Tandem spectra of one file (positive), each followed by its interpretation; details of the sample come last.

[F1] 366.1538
strong (>30%): 90.977 98.060 [C5H8NO+] 175.039 [C10H7O3+] 260.091 [C14H14NO4+] 334.128 [C17H20NO6+ (loss of CH4O)]
medium (5-30%): 86.060 [C4H8NO+] 147.044 [C9H7O2+] 232.096 [C13H14NO3+] 261.095 306.133 [C16H20NO5+ (loss of C2H4O2)]
What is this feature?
Likely formula C18H23NO7 ([M+H]+, ion C18H24NO7+). (p = 0.93). RT = 2.8 min

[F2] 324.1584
strong (>30%): 58.066 [C3H8N+] 88.076 [C4H10NO+] 306.148 [C20H20NO2+ (loss of H2O)]
medium (5-30%): 64.978 115.076 [C6H11O2+] 217.100 232.928 245.096 [C18H13O+ (loss of C2H9NO2)] 307.150 324.158 [precursor]
Identity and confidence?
Likely formula C20H21NO3 ([M+H]+, ion C20H22NO3+). (p = 0.85). RT = 2.8 min

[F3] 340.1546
strong (>30%): 58.066 [C3H8N+] 59.050 [C3H7O+] 102.091 [C5H12NO+] 131.070 [C6H11O3+] 195.080 [C14H11O+] 209.060 [C14H9O2+]
medium (5-30%): 80.948 221.060 [C15H9O2+] 296.125 340.152 [precursor]
What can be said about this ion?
Formula only (level 4): ion C20H22NO4+; adduct uncertain. RT = 3.0 min

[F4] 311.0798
strong (>30%): 108.044 [C6H6NO+] 156.011 [C6H6NO2S+] 156.077 [C6H10N3O2+] 311.080 [precursor]
medium (5-30%): 92.049 [C6H6N+] 157.081 218.023 [C6H8N3O4S+ (loss of C6H7N)] 245.103 [C12H13N4O2+ (loss of H2O2S)]
weak (<5%): 155.069 157.015
What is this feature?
Neutral formula C12H14N4O4S ([M+H]+); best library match Sulfadimethoxine, SMILES COc1cc(NS(=O)(=O)c2ccc(N)cc2)nc(OC)n1. Alternative with the same formula: Sulfadoxine (COc1ncnc(NS(=O)(=O)c2ccc(N)cc2)c1OC). RT = 3.1 min

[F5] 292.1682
strong (>30%): 84.081 [C5H10N+] 229.101 [C18H13+ (loss of C2H9NO)] 292.169 [precursor]
medium (5-30%): 58.066 [C3H8N+] 91.054 [C7H7+] 178.078 [C14H10+•] 219.117 [C17H15+ (loss of C3H7NO)] 230.104 247.111 [C18H15O+ (loss of C2H7N)] 274.159 [C20H20N+ (loss of H2O)]
Which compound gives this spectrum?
Likely formula C20H21NO ([M+H]+, ion C20H22NO+). Likely class: Dibenzocycloheptenes. (p = 0.92). RT = 3.1 min.
Chance of each structure for C20H21NO [M+H]+: CN(C)CCC=C1c2ccccc2C2OC2c2ccccc21 24%; CN(C)CCC=C1c2ccccc2CC(=O)c2ccccc21 (in silico) 14%; other 62%

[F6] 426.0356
strong (>30%): 156.011 [C6H6NO2S+] 329.026 [C10H11N5O4S2+•]
medium (5-30%): 108.044 [C6H6NO+] 116.028 [C3H6N3S+] 156.081 [C11H10N+] 157.015 183.092 330.028 426.035 [precursor]
weak (<5%): 311.015 [C12H11N2O4S2+]
Which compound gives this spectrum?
Likely formula C15H15N5O4S3 ([M+H]+, ion C15H16N5O4S3+). Likely class: Benzene and substituted derivatives. (p = 1.00). RT = 3.2 min.
Chance of each structure for C15H15N5O4S3 [M+H]+: Cc1nnc(NS(=O)(=O)c2ccc(NS(=O)(=O)c3ccc(N)cc3)cc2)s1 (in silico) 22%; other 78%

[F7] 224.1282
strong (>30%): 165.055 [C9H9O3+ (loss of C3H9N)] 224.128 [precursor]
medium (5-30%): 58.066 [C3H8N+] 60.081 [C3H10N+] 79.054 [C6H7+] 93.070 [C7H9+] 113.964 121.065 [C8H9O+] 141.958 159.969
Identity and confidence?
Ion formula C12H18NO3+; adduct and structure open. (p = 1.00). RT = 3.2 min

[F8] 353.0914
strong (>30%): 134.060 [C8H8NO+] 156.077 [C6H10N3O2+] 353.091 [precursor]
medium (5-30%): 108.044 [C6H6NO+] 155.069 [C6H9N3O2+•] 198.022 [C8H8NO3S+] 287.114 [C14H15N4O3+ (loss of H2O2S)]
weak (<5%): 90.977 120.067 154.061 [C6H8N3O2+]
What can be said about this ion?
Tentative: N4-Acetylsulfadimethoxine (C14H16N4O5S, [M+H]+), COc1cc(OC)nc(NS(=O)(=O)c2ccc(NC(C)=O)cc2)n1, or a close isomer. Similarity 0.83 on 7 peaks. RT = 3.2 min

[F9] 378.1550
strong (>30%): 216.102 [C13H14NO2+] 332.113 [C17H18NO6+ (loss of C2H6O)] 360.144 [C19H22NO6+ (loss of H2O)]
medium (5-30%): 217.107 256.097 [C15H14NO3+] 260.128 [C15H18NO3+] 286.106 [C16H16NO4+ (loss of C3H8O3)] 288.122 [C16H18NO4+ (loss of C3H6O3)] 300.087 [C16H14NO5+ (loss of C3H10O2)] 333.115
Best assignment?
Ion formula C19H24NO7+; adduct and structure open. (p = 0.99). RT = 3.2 min

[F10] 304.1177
strong (>30%): 258.112 [C15H16NO3+ (loss of CH2O2)] 304.117 [precursor]
medium (5-30%): 215.094 216.102 [C13H14NO2+ (loss of C3H4O3)] 244.097 [C14H14NO3+ (loss of C2H4O2)] 259.116
weak (<5%): 194.941
What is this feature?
Likely formula C16H17NO5 ([M+H]+, ion C16H18NO5+). (p = 0.91). RT = 3.5 min

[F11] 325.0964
strong (>30%): 142.061 [C5H8N3O2+] 156.011 [C6H6NO2S+] 325.096 [precursor]
medium (5-30%): 92.049 [C6H6N+] 108.044 [C6H6NO+] 157.015 170.092 [C7H12N3O2+] 231.088 297.065
weak (<5%): 68.050 [C4H6N+]
Annotation?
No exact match. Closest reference: sulfacytine, CCn1ccc(NS(=O)(=O)c2ccc(N)cc2)nc1=O ([M+H]+ 295.0859), shifted by +30.0106 (+CH2O). Ion C13H17N4O4S+, neutral C13H16N4O4S. The scaffold is a hypothesis. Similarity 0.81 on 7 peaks. RT = 3.5 min

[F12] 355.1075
strong (>30%): 259.119 [C13H15N4O2+ (loss of CH4O3S)] 305.070 [C13H13N4O3S+ (loss of CH6O2)]
medium (5-30%): 200.082 [C11H10N3O+] 243.087 [C12H11N4O2+] 244.095 [C12H12N4O2+•] 257.103 [C13H13N4O2+ (loss of CH6O3S)] 260.123 273.100 306.073 323.081 [C13H15N4O4S+ (loss of CH4O)]
Annotation?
Likely formula C14H18N4O5S ([M+H]+, ion C14H19N4O5S+). (p = 0.96). RT = 3.5 min

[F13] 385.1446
strong (>30%): 198.102 200.118 [C12H14N3+] 204.044 214.098 [C12H12N3O+] 385.144 [precursor]
medium (5-30%): 124.087 [C6H10N3+] 199.107 201.121 232.929 262.063 [C10H10N6OS+•]
Identity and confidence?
Likely formula C18H20N6O2S ([M+H]+, ion C18H21N6O2S+). Likely class: Benzene and substituted derivatives. (p = 0.99). RT = 3.6 min.
Chance of each structure for C18H20N6O2S [M+H]+: Cc1cc(C)nc(Nc2ccc(S(=O)(=O)Nc3nc(C)cc(C)n3)cc2)n1 (in silico) 23%; other 77%

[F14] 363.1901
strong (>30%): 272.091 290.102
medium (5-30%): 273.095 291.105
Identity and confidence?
No annotation. RT = 3.6 min

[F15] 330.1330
strong (>30%): 284.091 [C16H14NO4+ (loss of C2H6O)] 302.102 [C16H16NO5+ (loss of C2H4)]
medium (5-30%): 285.094 303.105
Identity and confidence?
Likely formula C18H19NO5 ([M+H]+, ion C18H20NO5+). (p = 0.98). RT = 3.6 min

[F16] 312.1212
strong (>30%): 312.122 [precursor]
medium (5-30%): 212.071 [C13H10NO2+] 240.102 [C15H14NO2+ (loss of C3H4O2)] 266.081 [C16H12NO3+ (loss of C2H6O)] 284.091 [C16H14NO4+ (loss of C2H4)] 285.095
weak (<5%): 241.105 248.900 267.084
What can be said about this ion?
Likely formula C18H17NO4 ([M+H]+, ion C18H18NO4+). (p = 0.93). RT = 3.7 min

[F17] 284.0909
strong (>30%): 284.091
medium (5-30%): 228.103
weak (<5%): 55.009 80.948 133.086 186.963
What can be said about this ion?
No confident match or formula. RT = 3.7 min

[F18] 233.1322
strong (>30%): 91.054 [C7H7+] 233.132 [precursor]
medium (5-30%): 105.070 [C8H9+] 117.070 [C9H9+] 155.086 [C12H11+ (loss of C6H6)] 191.085 [C15H11+ (loss of C3H6)] 205.101 [C16H13+ (loss of C2H4)] 218.109 [C17H14+•]
weak (<5%): 92.058 204.093 [C16H12+•]
Best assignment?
Ion formula C18H17+; adduct and structure open. (p = 1.00). RT = 3.7 min

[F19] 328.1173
strong (>30%): 300.086 [C16H14NO5+ (loss of C2H4)]
medium (5-30%): 282.075 [C16H12NO4+ (loss of C2H6O)] 301.089
Annotation?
Likely formula C18H17NO5 ([M+H]+, ion C18H18NO5+). (p = 0.94). RT = 3.8 min

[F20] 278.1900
strong (>30%): 91.054 [C7H7+ benzyl/tropylium] 105.070 [C8H9+] 233.132 [C18H17+ (loss of C2H7N)] 278.190 [precursor]
medium (5-30%): 84.081 [C5H10N+] 117.070 [C9H9+] 155.086 [C12H11+] 191.085 [C15H11+ (loss of C5H13N)] 218.109 [C17H14+•] 234.136
Identity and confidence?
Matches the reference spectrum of Amitriptyline. Formula C20H23N, ion [M+H]+, structure CN(C)CCC=C1c2ccccc2CCc2ccccc21. RT = 3.8 min

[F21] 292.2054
strong (>30%): 91.054 [C7H7+] 105.070 [C8H9+] 117.070 [C9H9+] 233.132 [C18H17+ (loss of C3H9N)] 292.205 [precursor]
medium (5-30%): 98.096 [C6H12N+] 155.086 [C12H11+] 191.085 [C15H11+] 218.109 [C17H14+•] 234.136
Which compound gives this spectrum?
Likely formula C21H25N ([M+H]+, ion C21H26N+). (p = 0.98). RT = 3.9 min.
Chance of each structure: CCN(C)CCC=C1c2ccccc2CCc2ccccc21 as [M+H]+ 44%; CC(C)NCCC=C1c2ccccc2CCc2ccccc21 as [M+H]+ 17%; C[N+](C)(C)CCC=C1c2ccccc2CCc2ccccc21 as [M]+ 6%; other 33%

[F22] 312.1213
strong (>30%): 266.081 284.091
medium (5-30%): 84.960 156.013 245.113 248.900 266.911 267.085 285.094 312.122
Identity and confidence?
Not annotated. RT = 3.9 min

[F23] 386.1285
strong (>30%): 229.108 [C12H13N4O+] 230.116 [C12H14N4O+•] 231.124 [C12H15N4O+] 386.128 [precursor]
medium (5-30%): 156.012 [C6H6NO2S+] 232.928
weak (<5%): 250.938 293.070 [C12H13N4O3S+ (loss of C6H7N)] 320.151
Identity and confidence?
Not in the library, but it fragments like Sulfapyrazole (Cc1cc(NS(=O)(=O)c2ccc(N)cc2)n(-c2ccccc2)n1) offset by +57.0215 = +C2H3NO. That gives C18H19N5O3S ([M+H]+). The scaffold is a hypothesis. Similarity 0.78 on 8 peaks. RT = 3.9 min

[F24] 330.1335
strong (>30%): 284.091 [C16H14NO4+ (loss of C2H6O)] 302.102 [C16H16NO5+ (loss of C2H4)]
medium (5-30%): 90.977 124.087 207.125 285.095 303.106
weak (<5%): 203.107 [C13H15O2+]
Identity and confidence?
Likely formula C18H19NO5 ([M+H]+, ion C18H20NO5+). (p = 0.97). RT = 4.0 min

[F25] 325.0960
strong (>30%): 156.011 [C6H6NO2S+] 170.092 [C7H12N3O2+] 325.096 [precursor]
medium (5-30%): 108.044 [C6H6NO+] 168.077 [C7H10N3O2+] 169.085 [C9H13O3+]
weak (<5%): 135.080 [C9H11O+] 173.799 248.185 297.030
Best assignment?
Likely formula C13H16N4O4S ([M+H]+, ion C13H17N4O4S+). (p = 0.98). RT = 4.0 min.
Chance of each structure for C13H16N4O4S [M+H]+: COc1cc(N(C)S(=O)(=O)c2ccc(N)cc2)nc(OC)n1 24%; COc1cc(OC)nc(N(C)S(=O)(=O)c2ccc(N)cc2)n1 6%; other 70%

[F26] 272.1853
strong (>30%): 195.138 [C12H19O2+ (loss of C2H7NO2)] 255.159 [C14H23O4+ (loss of NH3)]
medium (5-30%): 109.101 [C8H13+] 139.075 [C8H11O2+] 196.141 256.163
weak (<5%): 149.132 [C11H17+] 151.148 [C11H19+]
What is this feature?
Ion formula C14H26NO4+; adduct and structure open. (p = 1.00). RT = 4.1 min

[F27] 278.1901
strong (>30%): 91.054 [C7H7+] 233.133 [C18H17+ (loss of C2H7N)] 278.190 [precursor]
medium (5-30%): 84.081 [C5H10N+] 105.070 [C8H9+] 117.070 [C9H9+] 155.085 [C12H11+] 191.085 [C15H11+ (loss of C5H13N)] 205.102 [C16H13+ (loss of C4H11N)] 234.136
Annotation?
Ion formula C20H24N+; adduct and structure open. (p = 1.00). RT = 4.2 min

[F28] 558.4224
strong (>30%): 59.050 [C3H7O+] 117.091 [C6H13O2+]
medium (5-30%): 57.034 [C3H5O+] 175.133 [C9H19O3+]
Identity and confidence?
Best structure, with high confidence: PPG (9), CC(O)COC(C)COC(C)COC(C)COC(C)COC(C)COC(C)COC(C)COC(C)CO (C27H56O10, [M+NH4]+). (p = 0.97). RT = 4.2 min.
Chance of each structure for C27H56O10 [M+NH4]+: PPG (9), CC(O)COC(C)COC(C)COC(C)COC(C)COC(C)COC(C)COC(C)COC(C)CO 97%; other 3%

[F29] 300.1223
strong (>30%): 268.096 [C16H14NO3+ (loss of CH4O)]
medium (5-30%): 269.100 286.107 [C16H16NO4+ (loss of CH2)]
weak (<5%): 287.110
Identity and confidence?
Likely formula C17H17NO4 ([M+H]+, ion C17H18NO4+). Likely class: Coumarins and derivatives. (p = 0.99). RT = 4.3 min.
Chance of each structure for C17H17NO4 [M+H]+: COC(=O)c1cc2cc3c4c(c2oc1=O)CCCN4CCC3 (in silico) 20%; other 80%

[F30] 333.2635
strong (>30%): 57.070 [C4H9+] 67.055 [C5H7+] 81.070 [C6H9+] 95.086 [C7H11+] 109.101 [C8H13+] 113.096 [C7H13O+] 279.231 [C18H31O2+ (loss of 3 H2O)]
medium (5-30%): 85.101 [C6H13+] 121.101 [C9H13+] 135.117 [C10H15+]
What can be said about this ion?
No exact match. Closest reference: FA 18:1;O2 ([M+H]+ 315.2530), shifted by +18.0106 (+H2O). Ion formula C18H37O5+. Most simply water added: a hydrated form, or a less dehydrated ion of the same compound, position undetermined. Treat the relationship as a lead only. RT = 4.4 min

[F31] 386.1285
strong (>30%): 229.108 [C12H13N4O+] 386.128 [precursor]
medium (5-30%): 106.065 [C7H8N+] 108.044 [C6H6NO+] 156.011 [C6H6NO2S+] 230.115 [C12H14N4O+•] 231.124 [C12H15N4O+]
weak (<5%): 232.127 293.070 [C12H13N4O3S+ (loss of C6H7N)] 320.151
What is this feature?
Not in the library, but it fragments like Sulfapyrazole (Cc1cc(NS(=O)(=O)c2ccc(N)cc2)n(-c2ccccc2)n1) offset by +57.0215 = +C2H3NO. So [M+H]+ of C18H19N5O3S. The scaffold is a hypothesis. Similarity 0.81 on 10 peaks. RT = 4.5 min

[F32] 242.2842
strong (>30%): 242.284 [precursor]
medium (5-30%): 57.070 [C4H9+] 71.086 [C5H11+] 130.159 [C8H20N+]
weak (<5%): 118.065 119.934 177.979 197.012
Annotation?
Ion formula C16H36N+; adduct and structure open. (p = 1.00). RT = 4.6 min

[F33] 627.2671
strong (>30%): 268.096 [C16H14NO3+]
medium (5-30%): 269.100 286.107 [C16H16NO4+] 313.130 [C18H19NO4+•] 314.137 [C15H22O7+•]
weak (<5%): 287.110
What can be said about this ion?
Ion formula C36H39N2O8+; adduct and structure open. Likely class: Coumarins and derivatives. (p = 0.99). RT = 4.7 min.
Chance of each structure for C18H19NO4 [2M+H]+: Coumarin 314, CCOC(=O)c1cc2cc3c4c(c2oc1=O)CCCN4CCC3 30%; other 70%

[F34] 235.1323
strong (>30%): 235.133 [precursor]
medium (5-30%): 57.070 [C4H9+] 179.107 [C11H15O2+ (loss of C3H4O)]
weak (<5%): 161.060 [C10H9O2+ (loss of C4H10O)] 162.067 [C10H10O2+•] 170.957 176.081 177.055 [C10H9O3+ (loss of C4H10)] 179.071 [C10H11O3+ (loss of C4H8)] 217.123 [C14H17O2+ (loss of H2O)]
What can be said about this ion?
Ion formula C14H19O3+; adduct and structure open. (p = 1.00). RT = 4.8 min

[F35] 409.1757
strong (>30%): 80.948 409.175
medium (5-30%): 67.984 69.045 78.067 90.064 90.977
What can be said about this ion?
Unknown. RT = 4.8 min

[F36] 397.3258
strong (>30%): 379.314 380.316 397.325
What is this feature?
Unassigned. RT = 4.8 min

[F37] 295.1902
strong (>30%): 85.028 [C4H5O2+] 101.023 [C4H5O3+] 221.117 [C13H17O3+ (loss of C4H10O)]
medium (5-30%): 57.070 [C4H9+] 139.111 [C9H15O+] 175.112 [C12H15O+] 193.122 [C12H17O2+] 222.120 239.128 [C13H19O4+ (loss of C4H8)] 295.191 [precursor]
Identity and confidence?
Likely formula C17H26O4 ([M+H]+, ion C17H27O4+). (p = 0.87). RT = 4.8 min

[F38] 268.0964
strong (>30%): 268.096 [precursor]
medium (5-30%): 91.054 [C7H7+] 212.107 [C14H14NO+ (loss of C2O2)]
weak (<5%): 81.070 [C6H9+] 83.086 95.085 109.101 121.101 184.112 [C13H14N+ (loss of C3O3)] 240.102 [C15H14NO2+ (loss of CO)]
Which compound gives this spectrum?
Ion formula C16H14NO3+; adduct and structure open. (p = 1.00). RT = 4.8 min.
Chance of each structure for C16H15NO4 [M+H-H2O]+: Coumarin 343, O=C(O)c1cc2cc3c4c(c2oc1=O)CCCN4CCC3 30%; other 70%

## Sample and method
Sample origin: Mus musculus
MS platform: Q Exactive
Study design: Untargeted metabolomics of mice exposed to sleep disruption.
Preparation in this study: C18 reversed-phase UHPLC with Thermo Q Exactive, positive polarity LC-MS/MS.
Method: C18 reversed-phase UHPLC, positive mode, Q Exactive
Strain: C57BL/6N
Material: standard mix
Run type: standard
Project: ONR MouseStudy
